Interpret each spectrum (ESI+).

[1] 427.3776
1. 339.3416,0.08
2. 297.2972,0.04
3. 283.2800,0.07
4. 186.1237,0.04
5. 185.1162,1.00 [C10H17O3+]
6. 167.1043,0.04
7. 140.1165,0.04
8. 139.1101,0.11
9. 129.1111,0.04
10. 127.1458,0.04
11. 121.0983,0.07
12. 113.0779,0.16
13. 111.1146,0.06
14. 100.0646,0.04
15. 99.0617,0.21
16. 97.1013,0.06 [C7H13+]
17. 97.0453,0.08
18. 85.0440,0.04
19. 71.0858,0.22 [C5H11+]
20. 59.0298,0.04
21. 57.0699,0.25 [C4H9+]
22. 57.0313,0.04
-> Ion C26H51O4+, likely [M+H]+ of C26H50O4; structure open. Likely class: Fatty Acyls. Confidence 0.91. tR 17.4 min.

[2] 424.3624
1. 406.3476,0.04
2. 406.1172,0.04
3. 268.3005,0.03
4. 242.2831,0.12 [C16H36N+]
5. 240.1482,0.04
6. 239.1492,0.66 [C10H23O6+]
7. 214.2510,0.19 [C14H32N+]
8. 203.1117,0.08
9. 195.1175,0.10
10. 186.2201,0.42 [C12H28N+]
11. 177.1114,0.18
12. 158.1899,0.22 [C10H24N+]
13. 156.1341,0.06
14. 134.0894,0.04
15. 133.0847,0.71
16. 131.1618,0.17
17. 130.1563,0.18
18. 100.0742,0.05
19. 89.0595,1.00
20. 85.1009,0.06 [C6H13+]
21. 71.0849,0.13 [C5H11+]
22. 57.0701,0.28 [C4H9+]
-> The ion is C22H50NO6+. Confidence 0.98. tR 17.2 min.

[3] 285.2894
1. 285.2895,1.00 [C17H37N2O+ (precursor)]
2. 186.2215,0.39 [C12H28N+]
3. 125.0915,0.05
4. 85.1001,0.06 [C6H13+]
5. 74.0953,0.81 [C4H12N+]
6. 71.0833,0.04
7. 57.0694,0.30 [C4H9+]
-> Ion C17H37N2O+, likely [M+H]+ of C17H36N2O; structure open. Confidence 1.00. tR 17.5 min.
Candidates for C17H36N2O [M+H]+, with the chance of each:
0.19 1-butyl-3-dodecylurea, CCCCCCCCCCCCNC(=O)NCCCC
0.81 other

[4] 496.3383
1. 496.3380,0.39 [C24H51NO7P+ (precursor)]
2. 479.3254,0.03
3. 478.3279,0.11 [C24H49NO6P+]
4. 313.2755,0.03
5. 185.0778,0.04
6. 184.0723,0.91 [C5H15NO4P+]
7. 104.1068,1.00 [C5H14NO+]
8. 86.0952,0.09 [C5H12N+]
-> Level 3: LPC 16:0 | C24H50NO7P | [M+H]+. tR 17.6 min.

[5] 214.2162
1. 214.2165,1.00 [C13H28NO+ (precursor)]
2. 88.0719,0.03
3. 85.1001,0.07 [C6H13+]
4. 71.0850,0.37 [C5H11+]
5. 57.0690,0.62 [C4H9+]
-> The ion is C13H28NO+. Confidence 1.00. tR 16.7 min.

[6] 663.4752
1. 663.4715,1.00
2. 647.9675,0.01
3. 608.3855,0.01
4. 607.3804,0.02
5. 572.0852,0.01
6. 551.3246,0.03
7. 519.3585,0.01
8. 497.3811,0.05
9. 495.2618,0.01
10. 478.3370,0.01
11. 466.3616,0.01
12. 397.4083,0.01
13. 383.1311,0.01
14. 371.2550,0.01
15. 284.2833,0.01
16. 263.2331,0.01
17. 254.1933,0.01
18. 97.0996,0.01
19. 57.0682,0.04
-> Not annotated. tR 17.7 min.

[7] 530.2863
1. 390.2731,0.09 [C20H41NO4P+]
2. 389.2664,0.60 [C24H37O4+]
3. 330.2742,0.09
4. 269.2270,0.09
5. 203.1777,0.16 [C15H23+]
6. 189.1100,0.11
7. 171.1132,0.10
8. 171.1005,0.17 [C9H15O3+]
9. 157.1012,0.07 [C12H13+]
10. 157.0504,0.20
11. 153.0924,0.06
12. 149.1285,0.05
13. 149.0951,0.18 [C10H13O+]
14. 133.1015,0.36 [C10H13+]
15. 103.0391,1.00 [C4H7O3+]
16. 95.0854,0.06 [C7H11+]
17. 93.0683,0.07
18. 91.0524,0.15
19. 83.0833,0.06
20. 81.0677,0.07
21. 79.0544,0.08 [C6H7+]
22. 57.0316,0.19
-> The ion is C26H45NO8P+. Confidence 0.96. tR 17.2 min.

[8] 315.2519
1. 222.9542,0.08
2. 186.1180,0.04
3. 185.1163,1.00 [C10H17O3+]
4. 167.1036,0.04
5. 157.1188,0.04
6. 149.0934,0.15
7. 139.1106,0.81 [C9H15O+]
8. 121.0981,0.12
9. 115.0713,0.08
10. 111.1173,0.05 [C8H15+]
11. 107.0848,0.06 [C8H11+]
12. 101.0376,0.09 [C8H5+]
13. 97.1009,0.04 [C7H13+]
14. 95.0834,0.05
15. 83.0468,0.10
16. 81.0686,0.07 [C6H9+]
17. 79.0545,0.07 [C6H7+]
18. 71.0849,0.26 [C5H11+]
19. 69.0685,0.18
20. 67.0538,0.17 [C5H7+]
21. 57.0695,0.55 [C4H9+]
22. 55.0539,0.04
-> Ion C18H35O4+, likely [M+H]+ of C18H34O4; structure open. Confidence 0.97. tR 17.0 min.
Candidates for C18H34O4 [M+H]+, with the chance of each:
0.19 Dibutyl sebacate, CCCCOC(=O)CCCCCCCCC(=O)OCCCC
0.04 bis(2-methylpropyl) decanedioate, CC(C)COC(=O)CCCCCCCCC(=O)OCC(C)C
0.03 10-(2-ethylhexoxy)-10-oxodecanoic acid, CCCCC(CC)COC(=O)CCCCCCCCC(=O)O
0.74 other

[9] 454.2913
1. 405.3030,0.04
2. 404.2991,0.07
3. 314.2774,0.13
4. 313.2721,1.00 [C19H37O3+]
5. 282.2779,0.10 [C18H36NO+]
6. 239.1489,0.03
7. 233.0676,0.03
8. 198.0530,0.05
9. 184.0700,0.05
10. 144.0854,0.15
11. 131.0898,0.04
12. 98.9187,0.03
13. 76.0183,0.04
14. 62.0595,0.17 [C2H8NO+]
15. 60.0783,0.05
16. 57.0699,0.03
-> The ion is C21H45NO7P+. Likely class: Glycerophospholipids. Confidence 1.00. tR 17.5 min.

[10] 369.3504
1. 369.3488,1.00 [C27H45+ (precursor)]
2. 287.2769,0.13
3. 215.1774,0.17 [C16H23+]
4. 205.1910,0.16
5. 201.1621,0.26 [C15H21+]
6. 191.1757,0.10
7. 181.0813,0.10
8. 175.1455,0.20
9. 167.1041,0.11
10. 163.1476,0.17 [C12H19+]
11. 161.1326,0.57 [C12H17+]
12. 149.1319,0.22 [C11H17+]
13. 147.1164,0.60 [C11H15+]
14. 137.1311,0.18 [C10H17+]
15. 133.0988,0.29
16. 109.1020,0.45
17. 97.1011,0.37 [C7H13+]
18. 95.0850,0.15 [C7H11+]
19. 83.0861,0.15 [C6H11+]
20. 81.0691,0.47 [C6H9+]
21. 71.0859,0.33 [C5H11+]
22. 57.0694,0.21 [C4H9+]
-> The ion is C27H45+. Likely class: Steroids and steroid derivatives. Confidence 1.00. tR 16.8 min.

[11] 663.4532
1. 663.4626,0.84
2. 631.3962,0.06
3. 608.3925,0.07
4. 607.4633,0.06
5. 607.3889,0.95 [C38H56O4P+]
6. 552.3320,0.18
7. 551.3274,1.00 [C34H48O4P+]
8. 495.2648,0.70 [C30H40O4P+]
9. 464.8017,0.06
10. 439.2049,0.13
11. 405.3693,0.06
12. 383.1342,0.07
13. 380.4049,0.07
14. 325.1787,0.06
15. 319.2601,0.08
16. 307.1118,0.07
17. 229.1026,0.07
18. 216.9765,0.06
19. 147.0792,0.09
20. 89.0577,0.10
21. 74.0950,0.09
22. 71.0834,0.07
-> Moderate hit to Tris(2,4-di-tert-butylphenyl)phosphate, c1c(C(C)(C)C)ccc(OP(=O)(Oc2ccc(C(C)(C)C)cc2C(C)(C)C)Oc2ccc(C(C)(C)C)cc2C(C)(C)C)c1C(C)(C)C; C42H63O4P as [M+H]+. The formula is firmer than the structure. tR 17.5 min.

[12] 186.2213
1. 186.2208,0.64 [C12H28N+ (precursor)]
2. 143.9801,0.04
3. 85.1019,0.33
4. 84.0847,0.16
5. 71.0852,1.00 [C5H11+]
6. 57.0694,0.76 [C4H9+]
-> The ion is C12H28N+. Confidence 1.00. tR 17.7 min.

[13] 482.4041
1. 434.3676,0.05
2. 391.2703,0.05
3. 319.3343,0.05 [C23H43+]
4. 284.1738,0.06
5. 283.1741,0.71 [C12H27O7+]
6. 270.1748,0.08
7. 256.1364,0.04
8. 239.1507,0.08
9. 195.1231,0.07
10. 177.1119,0.21
11. 151.0970,0.05
12. 138.9839,0.03
13. 133.0858,1.00
14. 115.0547,0.05 [C9H7+]
15. 89.0591,0.73
16. 86.0950,0.39
17. 84.9598,0.07
18. 76.0757,0.05
19. 73.0620,0.04
20. 71.0867,0.05
21. 58.0644,0.12
22. 57.0681,0.05
-> Ion C25H56NO7+, likely [M+NH4]+ of C25H52O7; structure open. Likely class: Organooxygen compounds. Confidence 0.94. tR 17.6 min.
Candidates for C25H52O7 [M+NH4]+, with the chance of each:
0.50 CCCCCCCCCCCCCOCCOCCOCCOCCOCCOCCO
0.50 other

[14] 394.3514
1. 195.1210,0.89 [C8H19O5+]
2. 177.1096,0.08
3. 151.0972,0.15
4. 147.0783,0.04
5. 137.1272,0.06
6. 133.0860,0.35
7. 107.0717,0.08
8. 106.9877,0.05
9. 99.0599,0.05
10. 89.0597,1.00
11. 69.0665,0.05
12. 57.0704,0.06 [C4H9+]
-> Ion C21H48NO5+, likely [M+NH4]+ of C21H44O5; structure open. Confidence 0.97. tR 17.6 min.
Candidates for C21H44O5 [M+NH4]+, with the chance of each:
0.13 2-[2-[2-(2-tridecoxyethoxy)ethoxy]ethoxy]ethanol, CCCCCCCCCCCCCOCCOCCOCCOCCO
0.06 2-[2-[2-(2-tridecan-7-yloxyethoxy)ethoxy]ethoxy]ethanol, CCCCCCC(CCCCCC)OCCOCCOCCOCCO
0.04 CCCCCCCCCCCC(C)OCCOCCOCCOCCO (in silico)
0.77 other

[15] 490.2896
1. 490.2909,0.21 [C22H46NNaO7P+ (precursor)]
2. 451.7462,0.04
3. 433.3459,0.06
4. 432.2114,0.05
5. 431.2159,0.74 [C19H37NaO7P+]
6. 429.1573,0.03
7. 374.2987,0.04
8. 372.1677,0.03
9. 360.2079,0.04
10. 323.2580,0.03
11. 285.2373,0.04
12. 166.0914,0.04
13. 146.9819,0.11 [C2H5NaO4P+]
14. 117.0901,0.07
15. 104.1067,1.00 [C5H14NO+]
16. 86.0966,0.12 [C5H12N+]
17. 80.0524,0.05
18. 73.0634,0.07
19. 73.0291,0.06
20. 57.0700,0.04
-> Level 3: C22H46NO7P | [M+Na]+ | LPC 14:0 or isomer. tR 16.7 min.

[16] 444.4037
1. 185.1169,1.00 [C10H17O3+]
2. 139.1115,0.12 [C9H15O+]
3. 121.1000,0.08 [C9H13+]
4. 71.0850,0.08 [C5H11+]
5. 57.0694,0.17 [C4H9+]
-> The ion is C26H54NO4+. Confidence 1.00. tR 17.4 min.

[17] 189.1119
1. 127.0731,0.43
2. 111.0761,0.06
3. 111.0437,0.33 [C6H7O2+]
4. 107.0853,0.08 [C8H11+]
5. 103.0374,0.14
6. 95.0850,0.30 [C7H11+]
7. 85.0626,0.21
8. 85.0249,0.12
9. 84.9590,0.07
10. 80.9464,0.08
11. 73.0243,0.05
12. 69.0652,0.09
13. 61.0274,0.10 [C2H5O2+]
14. 57.0700,1.00 [C4H9+]
15. 57.0337,0.24 [C3H5O+]
16. 56.9663,0.04
17. 56.0562,0.03
18. 55.0536,0.22 [C4H7+]
-> The ion is C9H17O4+. Confidence 0.95. tR 17.1 min.

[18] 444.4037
1. 384.3283,0.03
2. 381.1916,0.03
3. 186.1205,0.05
4. 185.1168,1.00 [C10H17O3+]
5. 139.1123,0.10
6. 121.1002,0.08 [C9H13+]
7. 71.0847,0.22 [C5H11+]
8. 57.0692,0.16 [C4H9+]
-> Ion C26H54NO4+, likely [M+NH4]+ of C26H50O4; structure open. Confidence 0.92. tR 16.9 min.
Candidates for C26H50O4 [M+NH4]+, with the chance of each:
0.10 bis (2ethylhexyl) sebacate, CCCCC(CC)COC(=O)CCCCCCCCC(=O)OCC(CC)CCCC
0.03 bis(2,2,4-trimethylpentyl) decanedioate, CC(C)CC(C)(C)COC(=O)CCCCCCCCC(=O)OCC(C)(C)CC(C)C
0.87 other

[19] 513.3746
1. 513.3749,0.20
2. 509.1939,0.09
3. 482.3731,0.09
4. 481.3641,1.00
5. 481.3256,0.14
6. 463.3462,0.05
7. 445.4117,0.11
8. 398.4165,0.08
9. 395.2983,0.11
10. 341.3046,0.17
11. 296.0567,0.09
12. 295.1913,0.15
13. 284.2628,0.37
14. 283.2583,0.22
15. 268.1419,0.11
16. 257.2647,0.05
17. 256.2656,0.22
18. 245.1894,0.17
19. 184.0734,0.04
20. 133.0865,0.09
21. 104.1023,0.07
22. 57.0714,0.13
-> No annotation. tR 17.7 min.

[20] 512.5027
1. 512.5027,1.00 [C32H66NO3+ (precursor)]
2. 467.3536,0.01
3. 354.6967,0.01
4. 327.1986,0.01
5. 296.0498,0.01
6. 283.2620,0.16 [C18H35O2+]
7. 274.2733,0.02 [C16H36NO2+]
8. 268.1463,0.01
9. 259.1467,0.01
10. 257.2611,0.01
11. 256.2630,0.24 [C16H34NO+]
12. 240.0944,0.01
13. 230.2511,0.01
14. 203.0994,0.01
15. 184.0697,0.01
16. 133.0852,0.05
17. 99.1154,0.01 [C7H15+]
18. 89.0596,0.05
19. 88.0739,0.02
20. 86.0947,0.01
21. 83.0857,0.01 [C6H11+]
22. 57.0686,0.01
-> The ion is C32H66NO3+. Confidence 0.99. tR 17.6 min.

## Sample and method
Organism: Mus musculus
Instrument: 6545 Q-TOF LC/MS
Preparation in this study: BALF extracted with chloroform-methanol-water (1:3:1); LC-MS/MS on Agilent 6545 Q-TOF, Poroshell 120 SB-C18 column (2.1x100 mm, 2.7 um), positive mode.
Sample: health: ARDS model; extract: chloroform-methanol-water (1:3:1); treatment: sham (no EV treatment); material: bronchoalveolar lavage fluid; latitude and longitude as deposited: 40.00 N, 83.02 W
Dataset: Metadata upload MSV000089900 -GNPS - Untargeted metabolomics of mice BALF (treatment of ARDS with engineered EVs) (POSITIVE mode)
Keywords: BALF, Mouse, ARDS, Extracellular vesicles
Repository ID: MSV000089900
